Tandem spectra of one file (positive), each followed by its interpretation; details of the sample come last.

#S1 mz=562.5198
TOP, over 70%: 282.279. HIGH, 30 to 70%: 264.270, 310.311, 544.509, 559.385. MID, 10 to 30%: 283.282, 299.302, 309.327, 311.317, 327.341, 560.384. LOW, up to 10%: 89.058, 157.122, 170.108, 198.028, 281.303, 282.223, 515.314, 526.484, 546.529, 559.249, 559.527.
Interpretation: Cer 18:1;O2/18:2, C36H67NO3, [M+H]+; ceramide by its class-specific fragments. Elutes at 9.5 min.
Annotated peaks: 544.509 = C36H66NO2+ loss of H2O; 310.311 = C20H40NO+; 282.279 = C18H36NO+; 282.223 = C20H28N+; 264.270 = C18H34N+; 157.122 = C9H17O2+

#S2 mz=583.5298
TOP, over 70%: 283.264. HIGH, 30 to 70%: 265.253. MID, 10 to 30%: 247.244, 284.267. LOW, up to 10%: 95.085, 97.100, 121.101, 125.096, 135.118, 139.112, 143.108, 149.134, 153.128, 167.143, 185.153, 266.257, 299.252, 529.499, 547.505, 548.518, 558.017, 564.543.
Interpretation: Likely formula C36H70O5 ([M+H]+, ion C36H71O5+). Class: Fatty Acyls. Elutes at 9.6 min.
Annotated peaks: 529.499 = C36H65O2+ loss of 3 H2O; 283.264 = C18H35O2+; 265.253 = C18H33O+; 247.244 = C18H31+; 185.153 = C11H21O2+; 139.112 = C9H15O+; 125.096 = C8H13O+
Structure candidates for C36H70O5 [M+H]+, most likely first: 12-(12-hydroxyoctadecanoyloxy)octadecanoic acid, CCCCCCC(O)CCCCCCCCCCC(=O)OC(CCCCCC)CCCCCCCCCCC(=O)O: 0.13; 12-(7-hydroxyoctadecanoyloxy)octadecanoic acid, CCCCCCCCCCCC(O)CCCCCC(=O)OC(CCCCCC)CCCCCCCCCCC(=O)O: 0.06; other: 0.81

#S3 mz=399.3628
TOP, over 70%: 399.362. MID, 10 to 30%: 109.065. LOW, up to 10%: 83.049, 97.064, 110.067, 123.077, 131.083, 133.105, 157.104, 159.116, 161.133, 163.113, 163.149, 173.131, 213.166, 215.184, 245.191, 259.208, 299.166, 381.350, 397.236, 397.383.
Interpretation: Likely formula C28H46O ([M+H]+, ion C28H47O+). Class: Steroids and steroid derivatives. Elutes at 9.6 min.
Annotated peaks: 399.362 = C28H47O+ precursor; 381.350 = C28H45+ loss of H2O; 245.191 = C17H25O+ loss of C11H22; 163.149 = C12H19+; 163.113 = C11H15O+; 161.133 = C12H17+; 109.065 = C7H9O+; 97.064 = C6H9O+; 83.049 = C5H7O+
Structure candidates for C28H46O [M+H]+, most likely first: campest-4-en-3-one, CC(C)C(C)CCC(C)C1CCC2C3CCC4=CC(=O)CCC4(C)C3CCC12C: 0.48; CCC(C)CCCC(C)C1CCC2C3CCC4=CC(=O)CCC4(C)C3CCC12C: 0.10; CCC(CCCC1CCC2C3CCC4=CC(=O)CCC4(C)C3CCC12C)C(C)C: 0.04; CC(C)CCCC(C)C1CCC2C3C(C)CC4=CC(=O)CCC4(C)C3CCC12C: 0.04; CC(C)CCCC(C)C1CCC2C3CC(C)C4=CC(=O)CCC4(C)C3CCC12C: 0.04; other: 0.30

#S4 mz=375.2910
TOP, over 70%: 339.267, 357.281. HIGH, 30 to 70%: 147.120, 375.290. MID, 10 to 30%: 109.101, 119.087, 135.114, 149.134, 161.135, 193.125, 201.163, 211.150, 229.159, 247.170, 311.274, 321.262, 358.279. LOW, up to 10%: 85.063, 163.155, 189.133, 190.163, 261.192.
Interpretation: The ion is C24H39O3+. Elutes at 9.7 min.
Annotated peaks: 375.290 = C24H39O3+ precursor; 357.281 = C24H37O2+ loss of H2O; 339.267 = C24H35O+ loss of 2 H2O; 311.274 = C23H35+ loss of CH2O2 + H2O; 247.170 = C16H23O2+ loss of C8H16O; 229.159 = C16H21O+ loss of C8H18O2; 201.163 = C15H21+ loss of C9H18O3; 109.101 = C8H13+

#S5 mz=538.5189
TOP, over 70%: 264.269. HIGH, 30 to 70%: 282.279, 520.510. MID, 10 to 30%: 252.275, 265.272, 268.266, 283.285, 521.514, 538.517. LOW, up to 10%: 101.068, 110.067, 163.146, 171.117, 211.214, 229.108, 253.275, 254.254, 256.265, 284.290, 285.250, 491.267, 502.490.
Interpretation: [M+H]+ of Cer 18:1;O2/16:0, C34H67NO3 (rule-based lipid annotation). Elutes at 9.9 min.
Annotated peaks: 538.517 = C34H68NO3+ precursor; 520.510 = C34H66NO2+ loss of H2O; 282.279 = C18H36NO+; 264.269 = C18H34N+; 256.265 = C16H34NO+; 171.117 = C13H15+

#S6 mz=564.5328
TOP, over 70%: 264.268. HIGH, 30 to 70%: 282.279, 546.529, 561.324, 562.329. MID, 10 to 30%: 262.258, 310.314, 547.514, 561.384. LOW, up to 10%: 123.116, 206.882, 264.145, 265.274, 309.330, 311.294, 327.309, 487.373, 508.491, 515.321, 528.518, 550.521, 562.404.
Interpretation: [M+H]+ of Cer 18:1;O2/18:1, C36H69NO3 (rule-based lipid annotation). Elutes at 10.0 min.
Annotated peaks: 550.521 = C35H68NO3+ loss of CH2; 311.294 = C20H39O2+; 282.279 = C18H36NO+; 264.268 = C18H34N+; 123.116 = C9H15+

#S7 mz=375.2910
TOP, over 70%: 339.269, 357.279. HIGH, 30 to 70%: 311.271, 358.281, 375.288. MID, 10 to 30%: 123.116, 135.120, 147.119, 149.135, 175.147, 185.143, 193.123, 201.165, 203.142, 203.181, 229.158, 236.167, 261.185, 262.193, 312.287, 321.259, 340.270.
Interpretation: The ion is C24H39O3+. Class: Steroids and steroid derivatives. Elutes at 10.3 min.
Annotated peaks: 375.288 = C24H39O3+ precursor; 357.279 = C24H37O2+ loss of H2O; 339.269 = C24H35O+ loss of 2 H2O; 321.259 = C24H33+ loss of 3 H2O; 262.193 = C17H26O2+•; 261.185 = C17H25O2+ loss of C7H14O; 229.158 = C16H21O+ loss of C8H18O2; 203.142 = C14H19O+ loss of C10H20O2; 193.123 = C12H17O2+ loss of C12H22O

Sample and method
Organism or sample type: Homo sapiens
Mass spectrometer: maXis impact HD
Preparation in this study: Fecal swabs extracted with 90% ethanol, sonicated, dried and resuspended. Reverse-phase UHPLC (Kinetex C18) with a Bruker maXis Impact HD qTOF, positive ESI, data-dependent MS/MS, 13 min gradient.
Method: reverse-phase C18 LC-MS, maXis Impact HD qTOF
Extract: 90% ethanol-water
Material: stool (fecal swab)
Title: American Gut Phase 1 - Metabolomics
